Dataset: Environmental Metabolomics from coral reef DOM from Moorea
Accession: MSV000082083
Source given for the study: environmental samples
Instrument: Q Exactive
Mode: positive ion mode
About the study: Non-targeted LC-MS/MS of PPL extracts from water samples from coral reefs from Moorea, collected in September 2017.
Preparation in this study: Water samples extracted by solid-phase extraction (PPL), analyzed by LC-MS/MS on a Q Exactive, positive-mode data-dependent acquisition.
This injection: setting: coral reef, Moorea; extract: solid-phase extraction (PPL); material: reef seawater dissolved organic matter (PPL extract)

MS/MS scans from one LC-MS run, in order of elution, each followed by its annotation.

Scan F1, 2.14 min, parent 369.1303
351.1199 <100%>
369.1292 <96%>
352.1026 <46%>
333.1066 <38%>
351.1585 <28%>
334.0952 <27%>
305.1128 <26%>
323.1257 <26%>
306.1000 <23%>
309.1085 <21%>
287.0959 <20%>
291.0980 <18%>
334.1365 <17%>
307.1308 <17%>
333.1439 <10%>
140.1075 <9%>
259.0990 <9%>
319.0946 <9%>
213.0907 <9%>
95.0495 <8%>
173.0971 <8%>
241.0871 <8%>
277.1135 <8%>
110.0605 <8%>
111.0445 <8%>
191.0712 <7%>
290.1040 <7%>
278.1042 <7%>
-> The ion is C16H21N2O8+. (p = 0.94).
Peak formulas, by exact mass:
- m/z 369.1292 precursor
- m/z 352.1026 C16H18NO8+ (NH3 lost)
- m/z 351.1199 C16H19N2O7+ (H2O lost)
- m/z 309.1085 C14H17N2O6+ (C2H4O2 lost)
- m/z 305.1128 C15H17N2O5+ (CH2O2 + H2O lost)
- m/z 291.0980 C14H15N2O5+ (C2H6O3 lost)
- m/z 241.0871 C15H13O3+
- m/z 213.0907 C14H13O2+
- m/z 191.0712 C11H11O3+
- m/z 173.0971 C12H13O+
- m/z 140.1075 C8H14NO+
- m/z 111.0445 C6H7O2+
- m/z 110.0605 C6H8NO+
- m/z 95.0495 C6H7O+

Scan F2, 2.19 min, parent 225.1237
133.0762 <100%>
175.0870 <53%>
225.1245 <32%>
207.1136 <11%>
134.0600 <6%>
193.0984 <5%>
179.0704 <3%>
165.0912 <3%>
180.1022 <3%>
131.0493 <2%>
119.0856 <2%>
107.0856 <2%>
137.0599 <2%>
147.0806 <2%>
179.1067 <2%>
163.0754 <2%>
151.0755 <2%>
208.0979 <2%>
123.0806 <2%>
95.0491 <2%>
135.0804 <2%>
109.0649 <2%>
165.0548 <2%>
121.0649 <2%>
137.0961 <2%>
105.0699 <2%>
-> Ion C11H17N2O3+, likely [M+H]+ of C11H16N2O3; structure open. Class: Benzene and substituted derivatives. (p = 0.88).
Peak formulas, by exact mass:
- m/z 225.1245 precursor
- m/z 207.1136 C11H15N2O2+ (H2O lost)
- m/z 193.0984 C10H13N2O2+ (CH4O lost)
- m/z 175.0870 C10H11N2O+ (CH6O2 lost)
- m/z 134.0600 C8H8NO+ (C3H9NO2 lost)
- m/z 133.0762 C8H9N2+ (C3H8O3 lost)

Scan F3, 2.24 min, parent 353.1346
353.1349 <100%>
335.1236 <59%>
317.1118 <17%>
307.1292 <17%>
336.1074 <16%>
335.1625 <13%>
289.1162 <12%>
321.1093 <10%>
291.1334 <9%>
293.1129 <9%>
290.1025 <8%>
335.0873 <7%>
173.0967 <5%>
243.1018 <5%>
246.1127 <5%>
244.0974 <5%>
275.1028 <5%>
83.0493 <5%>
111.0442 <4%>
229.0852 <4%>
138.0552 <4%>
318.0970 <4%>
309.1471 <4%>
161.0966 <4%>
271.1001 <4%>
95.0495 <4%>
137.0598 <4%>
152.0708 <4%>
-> Best ion formula, uncertain: C16H21N2O7+. (p = 0.60).
Peak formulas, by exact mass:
- m/z 353.1349 precursor
- m/z 336.1074 C16H18NO7+ (NH3 lost)
- m/z 335.1236 C16H19N2O6+ (H2O lost)
- m/z 321.1093 C15H17N2O6+ (CH4O lost)
- m/z 318.0970 C16H16NO6+ (H2O + NH3 lost)
- m/z 307.1292 C15H19N2O5+ (CH2O2 lost)
- m/z 293.1129 C14H17N2O5+ (C2H4O2 lost)
- m/z 291.1334 C15H19N2O4+ (CH2O3 lost)
- m/z 290.1025 C15H16NO5+ (CH5NO2 lost)
- m/z 289.1162 C12H19NO7+•
- m/z 275.1028 C14H15N2O4+ (C2H6O3 lost)
- m/z 246.1127 C14H16NO3+
- m/z 244.0974 C14H14NO3+
- m/z 243.1018 C15H15O3+
- m/z 173.0967 C12H13O+
- m/z 161.0966 C11H13O+
- m/z 152.0708 C8H10NO2+
- m/z 138.0552 C7H8NO2+
- m/z 137.0598 C8H9O2+
- m/z 111.0442 C6H7O2+
- m/z 95.0495 C6H7O+
- m/z 83.0493 C5H7O+

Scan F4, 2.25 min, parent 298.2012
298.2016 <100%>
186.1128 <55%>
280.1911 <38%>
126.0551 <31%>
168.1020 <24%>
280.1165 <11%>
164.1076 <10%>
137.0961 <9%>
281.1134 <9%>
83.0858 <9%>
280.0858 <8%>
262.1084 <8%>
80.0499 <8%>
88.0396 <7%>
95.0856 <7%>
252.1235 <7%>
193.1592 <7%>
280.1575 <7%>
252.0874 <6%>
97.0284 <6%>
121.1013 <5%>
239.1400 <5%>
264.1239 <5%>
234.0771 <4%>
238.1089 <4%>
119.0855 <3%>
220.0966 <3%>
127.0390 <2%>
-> The ion is C16H28NO4+. (p = 1.00).
Peak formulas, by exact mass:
- m/z 298.2016 precursor
- m/z 280.1911 C16H26NO3+ (H2O lost)
- m/z 193.1592 C13H21O+
- m/z 186.1128 C9H16NO3+
- m/z 168.1020 C9H14NO2+
- m/z 164.1076 C10H14NO+
- m/z 137.0961 C9H13O+
- m/z 127.0390 C6H7O3+
- m/z 126.0551 C6H8NO2+
- m/z 121.1013 C9H13+
- m/z 119.0855 C9H11+
- m/z 97.0284 C5H5O2+
- m/z 95.0856 C7H11+
- m/z 88.0396 C3H6NO2+
- m/z 83.0858 C6H11+
- m/z 80.0499 C5H6N+

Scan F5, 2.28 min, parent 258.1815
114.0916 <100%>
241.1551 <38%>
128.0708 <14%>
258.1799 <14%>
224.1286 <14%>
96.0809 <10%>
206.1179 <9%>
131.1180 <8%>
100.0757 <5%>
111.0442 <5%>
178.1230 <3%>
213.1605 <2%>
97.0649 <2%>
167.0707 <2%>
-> Ion C12H24N3O3+, likely [M+H]+ of C12H23N3O3; structure open. Class: Fatty Acyls. (p = 0.97).
Ranked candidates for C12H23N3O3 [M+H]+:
- 18% NC(=O)CCCCCNC(=O)CCCCC(N)=O (in silico)
- 82% other
Peak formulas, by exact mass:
- m/z 258.1799 precursor
- m/z 241.1551 C12H21N2O3+ (NH3 lost)
- m/z 131.1180 C6H15N2O+
- m/z 128.0708 C6H10NO2+
- m/z 114.0916 C6H12NO+
- m/z 111.0442 C6H7O2+
- m/z 100.0757 C5H10NO+
- m/z 96.0809 C6H10N+

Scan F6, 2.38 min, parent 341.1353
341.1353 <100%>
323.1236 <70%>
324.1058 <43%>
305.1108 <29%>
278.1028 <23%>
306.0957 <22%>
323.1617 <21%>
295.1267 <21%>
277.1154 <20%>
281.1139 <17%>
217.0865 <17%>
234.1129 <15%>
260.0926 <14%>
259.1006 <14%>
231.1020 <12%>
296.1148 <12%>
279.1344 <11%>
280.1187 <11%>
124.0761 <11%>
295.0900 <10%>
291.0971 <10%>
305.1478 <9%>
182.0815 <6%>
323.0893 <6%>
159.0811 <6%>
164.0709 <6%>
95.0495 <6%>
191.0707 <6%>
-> The ion is C15H21N2O7+. (p = 0.95).
Peak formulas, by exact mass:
- m/z 341.1353 precursor
- m/z 323.1236 C15H19N2O6+ (H2O lost)
- m/z 291.0971 C14H15N2O5+ (CH6O2 lost)
- m/z 281.1139 C13H17N2O5+ (C2H4O2 lost)
- m/z 280.1187 C14H18NO5+ (CH3NO2 lost)
- m/z 279.1344 C14H19N2O4+ (CH2O3 lost)
- m/z 278.1028 C14H16NO5+ (CH5NO2 lost)
- m/z 260.0926 C14H14NO4+ (CH7NO3 lost)
- m/z 234.1129 C13H16NO3+
- m/z 231.1020 C14H15O3+
- m/z 217.0865 C13H13O3+
- m/z 191.0707 C11H11O3+
- m/z 182.0815 C9H12NO3+
- m/z 164.0709 C9H10NO2+
- m/z 159.0811 C11H11O+
- m/z 124.0761 C7H10NO+
- m/z 95.0495 C6H7O+

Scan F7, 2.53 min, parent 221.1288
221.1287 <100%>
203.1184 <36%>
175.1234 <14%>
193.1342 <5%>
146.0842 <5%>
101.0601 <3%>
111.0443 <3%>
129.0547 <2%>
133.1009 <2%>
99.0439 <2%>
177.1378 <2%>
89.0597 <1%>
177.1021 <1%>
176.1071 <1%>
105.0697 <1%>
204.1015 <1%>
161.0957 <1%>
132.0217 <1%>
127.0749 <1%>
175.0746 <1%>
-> Ion C12H17N2O2+, likely [M+H]+ of C12H16N2O2; structure open. (p = 0.74).
Peak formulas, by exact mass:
- m/z 221.1287 precursor
- m/z 203.1184 C12H15N2O+ (H2O lost)
- m/z 193.1342 C11H17N2O+ (CO lost)
- m/z 175.1234 C11H15N2+ (CH2O2 lost)
- m/z 146.0842 C9H10N2+•
- m/z 133.1009 C10H13+ (C2H4N2O2 lost)
- m/z 111.0443 C6H7O2+
- m/z 101.0601 C5H9O2+
- m/z 99.0439 C5H7O2+

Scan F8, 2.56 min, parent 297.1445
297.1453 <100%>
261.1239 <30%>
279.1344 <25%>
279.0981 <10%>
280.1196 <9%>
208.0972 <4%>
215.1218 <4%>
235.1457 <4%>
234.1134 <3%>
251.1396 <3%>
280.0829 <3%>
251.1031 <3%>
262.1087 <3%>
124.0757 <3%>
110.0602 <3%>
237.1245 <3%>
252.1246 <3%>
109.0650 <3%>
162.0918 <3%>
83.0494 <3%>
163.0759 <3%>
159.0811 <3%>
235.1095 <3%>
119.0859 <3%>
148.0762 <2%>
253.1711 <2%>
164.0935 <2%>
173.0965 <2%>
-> The ion is C14H21N2O5+. (p = 0.97).
Peak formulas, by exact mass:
- m/z 297.1453 precursor
- m/z 279.1344 C14H19N2O4+ (H2O lost)
- m/z 262.1087 C14H16NO4+ (H2O + NH3 lost)
- m/z 261.1239 C14H17N2O3+ (2 H2O lost)
- m/z 251.1396 C13H19N2O3+ (CH2O2 lost)
- m/z 251.1031 C12H15N2O4+ (C2H6O lost)
- m/z 237.1245 C12H17N2O3+ (C2H4O2 lost)
- m/z 234.1134 C13H16NO3+ (CH5NO2 lost)
- m/z 208.0972 C11H14NO3+ (C3H7NO2 lost)
- m/z 173.0965 C12H13O+
- m/z 163.0759 C10H11O2+
- m/z 162.0918 C10H12NO+
- m/z 159.0811 C11H11O+
- m/z 148.0762 C9H10NO+
- m/z 124.0757 C7H10NO+
- m/z 119.0859 C9H11+
- m/z 110.0602 C6H8NO+
- m/z 109.0650 C7H9O+
- m/z 83.0494 C5H7O+

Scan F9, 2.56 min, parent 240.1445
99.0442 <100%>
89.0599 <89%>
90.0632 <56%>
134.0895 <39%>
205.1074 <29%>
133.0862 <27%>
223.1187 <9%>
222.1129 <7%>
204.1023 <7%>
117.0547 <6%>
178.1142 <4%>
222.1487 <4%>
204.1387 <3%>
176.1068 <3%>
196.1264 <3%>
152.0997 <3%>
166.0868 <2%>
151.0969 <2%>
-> Ion C9H22NO6+, likely [M+NH4]+ of C9H18O6; structure open. (p = 0.98).
Ranked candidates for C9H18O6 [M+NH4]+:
- 39% 2-[2-[2-(2-hydroxyethoxy)ethoxy]ethoxy]ethyl formate, O=COCCOCCOCCOCCO
- 61% other
Peak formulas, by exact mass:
- m/z 223.1187 C9H19O6+ (NH3 lost)
- m/z 205.1074 C9H17O5+ (H2O + NH3 lost)
- m/z 133.0862 C6H13O3+
- m/z 117.0547 C5H9O3+
- m/z 99.0442 C5H7O2+
- m/z 89.0599 C4H9O2+

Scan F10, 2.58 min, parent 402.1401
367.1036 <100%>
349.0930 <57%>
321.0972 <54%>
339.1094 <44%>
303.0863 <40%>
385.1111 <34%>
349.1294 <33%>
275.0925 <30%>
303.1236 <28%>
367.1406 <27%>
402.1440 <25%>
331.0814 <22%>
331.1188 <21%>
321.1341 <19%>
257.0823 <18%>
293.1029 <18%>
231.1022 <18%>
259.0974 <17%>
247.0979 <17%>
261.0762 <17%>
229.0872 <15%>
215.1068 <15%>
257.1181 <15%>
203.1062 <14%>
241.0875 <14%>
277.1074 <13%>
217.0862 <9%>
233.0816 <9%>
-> Ion C17H24NO10+, likely [M+NH4]+ of C17H20O10; structure open. (p = 0.97).
Peak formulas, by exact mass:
- m/z 402.1440 precursor
- m/z 367.1036 C17H19O9+ (H2O + NH3 lost)
- m/z 349.0930 C17H17O8+ (2 H2O + NH3 lost)
- m/z 331.0814 C17H15O7+ (H9NO3 lost)
- m/z 321.0972 C16H17O7+ (CH7NO3 lost)
- m/z 303.0863 C16H15O6+ (CH9NO4 lost)
- m/z 293.1029 C15H17O6+
- m/z 277.1074 C15H17O5+
- m/z 275.0925 C15H15O5+
- m/z 261.0762 C14H13O5+
- m/z 259.0974 C15H15O4+
- m/z 257.1181 C16H17O3+
- m/z 247.0979 C14H15O4+
- m/z 233.0816 C13H13O4+
- m/z 231.1022 C14H15O3+
- m/z 229.0872 C14H13O3+
- m/z 217.0862 C13H13O3+
- m/z 215.1068 C14H15O2+
- m/z 203.1062 C13H15O2+

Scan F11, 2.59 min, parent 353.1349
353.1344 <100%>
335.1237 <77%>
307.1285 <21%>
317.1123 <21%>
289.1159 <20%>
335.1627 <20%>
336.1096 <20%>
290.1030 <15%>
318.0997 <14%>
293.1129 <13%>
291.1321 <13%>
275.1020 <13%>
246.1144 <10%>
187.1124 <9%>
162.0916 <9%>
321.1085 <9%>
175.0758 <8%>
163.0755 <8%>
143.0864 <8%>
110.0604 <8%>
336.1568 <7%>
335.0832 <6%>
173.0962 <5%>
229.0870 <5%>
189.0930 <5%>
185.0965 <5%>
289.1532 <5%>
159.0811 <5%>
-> Best ion formula, uncertain: C16H21N2O7+. (p = 0.60).
Peak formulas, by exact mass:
- m/z 353.1344 precursor
- m/z 336.1096 C16H18NO7+ (NH3 lost)
- m/z 335.1237 C16H19N2O6+ (H2O lost)
- m/z 321.1085 C15H17N2O6+ (CH4O lost)
- m/z 307.1285 C15H19N2O5+ (CH2O2 lost)
- m/z 293.1129 C14H17N2O5+ (C2H4O2 lost)
- m/z 290.1030 C15H16NO5+ (CH5NO2 lost)
- m/z 289.1159 C12H19NO7+•
- m/z 275.1020 C14H15N2O4+ (C2H6O3 lost)
- m/z 229.0870 C14H13O3+
- m/z 187.1124 C13H15O+
- m/z 185.0965 C13H13O+
- m/z 175.0758 C11H11O2+
- m/z 173.0962 C12H13O+
- m/z 163.0755 C10H11O2+
- m/z 162.0916 C10H12NO+
- m/z 159.0811 C11H11O+
- m/z 143.0864 C11H11+
- m/z 110.0604 C6H8NO+

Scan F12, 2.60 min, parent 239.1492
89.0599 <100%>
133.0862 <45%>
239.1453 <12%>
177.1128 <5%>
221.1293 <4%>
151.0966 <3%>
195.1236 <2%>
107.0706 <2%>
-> The ion is C10H23O6+. Class: Organooxygen compounds. (p = 1.00).
Peak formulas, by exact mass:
- m/z 177.1128 C8H17O4+ (C2H6O2 lost)
- m/z 133.0862 C6H13O3+
- m/z 89.0599 C4H9O2+

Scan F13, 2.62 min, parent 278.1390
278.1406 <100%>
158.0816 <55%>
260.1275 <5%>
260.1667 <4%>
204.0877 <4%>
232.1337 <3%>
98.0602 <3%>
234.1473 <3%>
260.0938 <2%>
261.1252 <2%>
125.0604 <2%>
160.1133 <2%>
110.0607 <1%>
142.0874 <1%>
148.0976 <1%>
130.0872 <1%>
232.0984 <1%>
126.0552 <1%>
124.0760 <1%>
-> The ion is C15H20NO4+. (p = 1.00).
Peak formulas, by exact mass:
- m/z 278.1406 precursor
- m/z 260.1275 C15H18NO3+ (H2O lost)
- m/z 232.1337 C14H18NO2+ (CH2O2 lost)
- m/z 158.0816 C7H12NO3+
- m/z 98.0602 C5H8NO+

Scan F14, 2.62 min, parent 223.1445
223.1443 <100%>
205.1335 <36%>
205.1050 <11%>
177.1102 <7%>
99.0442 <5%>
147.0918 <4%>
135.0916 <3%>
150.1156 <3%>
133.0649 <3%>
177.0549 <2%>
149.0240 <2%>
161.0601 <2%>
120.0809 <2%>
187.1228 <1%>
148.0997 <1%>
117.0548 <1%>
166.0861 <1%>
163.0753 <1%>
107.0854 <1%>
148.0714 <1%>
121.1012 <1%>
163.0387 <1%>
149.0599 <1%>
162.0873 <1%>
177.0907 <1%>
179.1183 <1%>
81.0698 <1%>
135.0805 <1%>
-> The ion is C12H19N2O2+. (p = 0.91).
Peak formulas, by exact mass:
- m/z 223.1443 precursor
- m/z 205.1335 C12H17N2O+ (H2O lost)
- m/z 147.0918 C9H11N2+ (C3H8O2 lost)
- m/z 135.0916 C8H11N2+ (C4H8O2 lost)
- m/z 133.0649 C9H9O+ (C3H10N2O lost)
- m/z 120.0809 C8H10N+
- m/z 99.0442 C5H7O2+

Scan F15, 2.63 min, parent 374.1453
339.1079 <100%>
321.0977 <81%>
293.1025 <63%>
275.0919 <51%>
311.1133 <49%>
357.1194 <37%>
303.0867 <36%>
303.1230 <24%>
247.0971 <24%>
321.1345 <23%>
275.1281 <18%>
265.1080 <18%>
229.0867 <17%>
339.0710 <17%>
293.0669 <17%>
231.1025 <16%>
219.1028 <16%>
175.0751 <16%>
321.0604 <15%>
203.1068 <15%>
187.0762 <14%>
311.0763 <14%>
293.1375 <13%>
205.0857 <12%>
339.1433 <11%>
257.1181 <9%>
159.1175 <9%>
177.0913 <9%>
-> Ion C16H24NO9+, likely [M+NH4]+ of C16H20O9; structure open. (p = 0.96).
Peak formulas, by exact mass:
- m/z 357.1194 C16H21O9+ (NH3 lost)
- m/z 339.1079 C16H19O8+ (H2O + NH3 lost)
- m/z 321.0977 C16H17O7+ (2 H2O + NH3 lost)
- m/z 311.1133 C15H19O7+ (CH5NO2 lost)
- m/z 311.0763 C14H15O8+ (C2H9NO lost)
- m/z 303.0867 C16H15O6+ (H9NO3 lost)
- m/z 293.1025 C15H17O6+ (CH7NO3 lost)
- m/z 293.0669 C14H13O7+ (C2H11NO2 lost)
- m/z 275.0919 C15H15O5+ (CH9NO4 lost)
- m/z 265.1080 C14H17O5+
- m/z 247.0971 C14H15O4+
- m/z 231.1025 C14H15O3+
- m/z 229.0867 C14H13O3+
- m/z 219.1028 C13H15O3+
- m/z 205.0857 C12H13O3+
- m/z 203.1068 C13H15O2+
- m/z 187.0762 C12H11O2+
- m/z 177.0913 C11H13O2+
- m/z 175.0751 C11H11O2+
- m/z 159.1175 C12H15+

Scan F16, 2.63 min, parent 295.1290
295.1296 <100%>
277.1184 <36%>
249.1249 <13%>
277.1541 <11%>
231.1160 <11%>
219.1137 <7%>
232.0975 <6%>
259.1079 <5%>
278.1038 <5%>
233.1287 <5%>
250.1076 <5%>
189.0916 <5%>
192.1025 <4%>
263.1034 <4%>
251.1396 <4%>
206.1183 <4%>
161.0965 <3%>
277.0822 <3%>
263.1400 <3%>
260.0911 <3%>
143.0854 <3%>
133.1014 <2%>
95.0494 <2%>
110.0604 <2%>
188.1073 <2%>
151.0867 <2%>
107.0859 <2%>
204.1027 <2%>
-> The ion is C14H19N2O5+. (p = 1.00).
Peak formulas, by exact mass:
- m/z 295.1296 precursor
- m/z 278.1038 C14H16NO5+ (NH3 lost)
- m/z 277.1184 C14H17N2O4+ (H2O lost)
- m/z 263.1034 C13H15N2O4+ (CH4O lost)
- m/z 260.0911 C14H14NO4+ (H2O + NH3 lost)
- m/z 259.1079 C14H15N2O3+ (2 H2O lost)
- m/z 251.1396 C13H19N2O3+ (CO2 lost)
- m/z 250.1076 C13H16NO4+ (CH3NO lost)
- m/z 233.1287 C13H17N2O2+ (CH2O3 lost)
- m/z 232.0975 C13H14NO3+ (CH5NO2 lost)
- m/z 219.1137 C12H15N2O2+ (C2H4O3 lost)
- m/z 206.1183 C12H16NO2+ (C2H3NO3 lost)
- m/z 204.1027 C12H14NO2+ (C2H5NO3 lost)
- m/z 192.1025 C11H14NO2+
- m/z 189.0916 C12H13O2+
- m/z 188.1073 C12H14NO+
- m/z 161.0965 C11H13O+
- m/z 151.0867 C8H11N2O+
- m/z 143.0854 C11H11+
- m/z 133.1014 C10H13+
- m/z 110.0604 C6H8NO+
- m/z 107.0859 C8H11+
- m/z 95.0494 C6H7O+

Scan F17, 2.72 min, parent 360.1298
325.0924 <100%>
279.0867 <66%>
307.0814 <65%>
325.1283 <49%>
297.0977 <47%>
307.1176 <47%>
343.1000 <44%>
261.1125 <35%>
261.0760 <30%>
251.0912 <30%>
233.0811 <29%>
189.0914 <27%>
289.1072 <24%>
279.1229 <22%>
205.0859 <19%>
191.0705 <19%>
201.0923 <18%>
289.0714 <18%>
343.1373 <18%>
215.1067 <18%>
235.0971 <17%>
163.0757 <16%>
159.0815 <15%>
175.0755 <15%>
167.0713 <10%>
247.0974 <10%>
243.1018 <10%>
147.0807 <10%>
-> Ion C15H22NO9+, likely [M+NH4]+ of C15H18O9; structure open. (p = 0.97).
Peak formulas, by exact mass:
- m/z 325.0924 C15H17O8+ (H2O + NH3 lost)
- m/z 307.0814 C15H15O7+ (2 H2O + NH3 lost)
- m/z 297.0977 C14H17O7+ (CH5NO2 lost)
- m/z 289.0714 C15H13O6+ (H9NO3 lost)
- m/z 279.0867 C14H15O6+ (CH7NO3 lost)
- m/z 261.0760 C14H13O5+ (CH9NO4 lost)
- m/z 251.0912 C13H15O5+
- m/z 247.0974 C14H15O4+
- m/z 235.0971 C13H15O4+
- m/z 233.0811 C13H13O4+
- m/z 215.1067 C14H15O2+
- m/z 205.0859 C12H13O3+
- m/z 201.0923 C13H13O2+
- m/z 191.0705 C11H11O3+
- m/z 189.0914 C12H13O2+
- m/z 175.0755 C11H11O2+
- m/z 167.0713 C9H11O3+
- m/z 163.0757 C10H11O2+
- m/z 159.0815 C11H11O+
- m/z 147.0807 C10H11O+

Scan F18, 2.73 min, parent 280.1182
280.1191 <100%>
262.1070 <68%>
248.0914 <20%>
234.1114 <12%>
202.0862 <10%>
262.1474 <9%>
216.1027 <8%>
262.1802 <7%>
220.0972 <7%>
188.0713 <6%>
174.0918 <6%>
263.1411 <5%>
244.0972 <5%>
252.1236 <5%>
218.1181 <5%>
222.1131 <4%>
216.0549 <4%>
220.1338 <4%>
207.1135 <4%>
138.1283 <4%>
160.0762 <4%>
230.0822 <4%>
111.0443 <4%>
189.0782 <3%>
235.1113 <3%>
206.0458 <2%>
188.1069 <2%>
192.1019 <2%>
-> The ion is C14H18NO5+. (p = 1.00).
Peak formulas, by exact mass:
- m/z 280.1191 precursor
- m/z 262.1070 C14H16NO4+ (H2O lost)
- m/z 252.1236 C13H18NO4+ (CO lost)
- m/z 248.0914 C13H14NO4+ (CH4O lost)
- m/z 244.0972 C14H14NO3+ (2 H2O lost)
- m/z 230.0822 C13H12NO3+ (CH6O2 lost)
- m/z 222.1131 C12H16NO3+ (C2H2O2 lost)
- m/z 220.0972 C12H14NO3+ (C2H4O2 lost)
- m/z 218.1181 C13H16NO2+ (CH2O3 lost)
- m/z 216.1027 C13H14NO2+ (CH2O2 + H2O lost)
- m/z 202.0862 C12H12NO2+ (C2H6O3 lost)
- m/z 188.0713 C11H10NO2+ (C3H8O3 lost)
- m/z 174.0918 C11H12NO+
- m/z 160.0762 C10H10NO+
- m/z 111.0443 C6H7O2+

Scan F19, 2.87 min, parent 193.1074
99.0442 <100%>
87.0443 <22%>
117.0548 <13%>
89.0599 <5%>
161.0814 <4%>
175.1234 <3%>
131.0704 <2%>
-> The ion is C8H17O5+. (p = 1.00).
Peak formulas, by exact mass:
- m/z 161.0814 C7H13O4+ (CH4O lost)
- m/z 117.0548 C5H9O3+ (C3H8O2 lost)
- m/z 99.0442 C5H7O2+ (C3H10O3 lost)
- m/z 89.0599 C4H9O2+
- m/z 87.0443 C4H7O2+

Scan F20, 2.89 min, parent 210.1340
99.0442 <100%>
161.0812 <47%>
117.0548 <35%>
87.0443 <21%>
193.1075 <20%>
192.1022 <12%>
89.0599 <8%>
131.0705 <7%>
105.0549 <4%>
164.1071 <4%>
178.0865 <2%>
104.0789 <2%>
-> Ion C8H20NO5+, likely [M+NH4]+ of C8H16O5; structure open. (p = 0.99).
Peak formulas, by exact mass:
- m/z 193.1075 C8H17O5+ (NH3 lost)
- m/z 161.0812 C7H13O4+ (CH7NO lost)
- m/z 131.0705 C6H11O3+ (C2H9NO2 lost)
- m/z 117.0548 C5H9O3+ (C3H11NO2 lost)
- m/z 105.0549 C4H9O3+
- m/z 99.0442 C5H7O2+
- m/z 89.0599 C4H9O2+
- m/z 87.0443 C4H7O2+

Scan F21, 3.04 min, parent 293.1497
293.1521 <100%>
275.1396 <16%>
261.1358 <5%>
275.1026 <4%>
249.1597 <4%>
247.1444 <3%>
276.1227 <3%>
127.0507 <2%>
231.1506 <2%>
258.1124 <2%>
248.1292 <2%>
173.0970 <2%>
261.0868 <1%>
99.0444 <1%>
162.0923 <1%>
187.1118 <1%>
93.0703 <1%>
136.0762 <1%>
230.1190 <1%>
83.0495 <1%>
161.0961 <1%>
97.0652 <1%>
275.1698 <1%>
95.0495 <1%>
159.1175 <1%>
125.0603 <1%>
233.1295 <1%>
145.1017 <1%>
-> No confident match or formula.

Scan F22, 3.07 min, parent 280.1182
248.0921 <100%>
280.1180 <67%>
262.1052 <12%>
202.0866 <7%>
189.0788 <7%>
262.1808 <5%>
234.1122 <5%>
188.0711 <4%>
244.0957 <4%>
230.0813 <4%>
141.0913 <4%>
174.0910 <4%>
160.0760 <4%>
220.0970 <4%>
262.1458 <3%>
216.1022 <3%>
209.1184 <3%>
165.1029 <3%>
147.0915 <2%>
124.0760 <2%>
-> The ion is C14H18NO5+. (p = 1.00).
Peak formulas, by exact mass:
- m/z 280.1180 precursor
- m/z 248.0921 C13H14NO4+ (CH4O lost)
- m/z 234.1122 C13H16NO3+ (CH2O2 lost)
- m/z 230.0813 C13H12NO3+ (CH6O2 lost)
- m/z 202.0866 C12H12NO2+ (C2H6O3 lost)
- m/z 188.0711 C11H10NO2+ (C3H8O3 lost)
